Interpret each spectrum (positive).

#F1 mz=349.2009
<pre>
81.070 <27> C6H9+
95.085 <26> C7H11+
105.070 <21> C8H9+
107.087 <27> C8H11+
119.086 <33> C9H11+
123.117 <70> C9H15+
135.082 <28>
145.101 <31> C11H13+
147.117 <28> C11H15+
225.167 <29>
227.179 <21> C17H23+
239.179 <27> C18H23+
243.174 <33> C17H23O+
257.194 <22>
267.174 <48> C19H23O+
269.189 <29> C19H25O+
285.184 <53> C19H25O2+
289.179 <63> C18H25O3+
303.194 <100> C19H27O3+
331.190 <44> C20H27O4+
333.205 <21>
349.200 <34> C20H29O5+ (precursor)
</pre>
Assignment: Formula only (level 4): ion C20H29O5+; adduct uncertain. Elutes at 2.7 min.

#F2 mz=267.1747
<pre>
59.050 <24> C3H7O+
81.071 <3> C6H9+
86.097 <3>
95.086 <3> C7H11+
119.086 <3> C9H11+
120.081 <3>
143.087 <3>
145.103 <3>
167.085 <15> C13H11+
168.092 <2>
181.101 <5> C14H13+
185.133 <3> C14H17+
190.126 <4>
191.129 <3>
203.143 <3> C14H19O+
209.133 <30> C16H17+
210.139 <5>
239.969 <3>
249.165 <6> C19H21+
251.183 <3>
253.040 <6>
267.174 <100> C19H23O+ (precursor)
</pre>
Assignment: Level 4: C19H23O+. Elutes at 2.5 min.

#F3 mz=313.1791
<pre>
59.049 <20> C3H7O+
105.070 <7> C8H9+
119.086 <15> C9H11+
131.086 <7> C10H11+
145.101 <9> C11H13+
157.101 <7> C12H13+
181.101 <6> C14H13+
195.117 <10> C15H15+
207.117 <8> C16H15+
209.132 <48> C16H17+
210.136 <10>
234.140 <14>
249.163 <21> C19H21+
250.167 <6>
251.179 <12> C19H23+
252.150 <23>
267.174 <33> C19H23O+
268.177 <8>
280.145 <10>
295.168 <42> C20H23O2+
296.172 <10>
313.179 <100> C20H25O3+ (precursor)
</pre>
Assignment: Level 4: C20H25O3+. Elutes at 2.5 min.

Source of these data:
Organism: Mus musculus
Acquired on: Q-Exactive
Preparation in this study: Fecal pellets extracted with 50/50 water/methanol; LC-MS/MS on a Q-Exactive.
Cage: 2
Dose: 8 weeks
Extract: 50/50 water/methanol
Time: collection 7
Treatment: intermittent hypoxia (IHH)
Setting: In chamber
Latitude and longitude as deposited: 32.84 N, 117.26 W
Material: feces
Genotype: LDLR knockout
Medium: high-fat diet
Data set: Mouse Fecal Metabolites
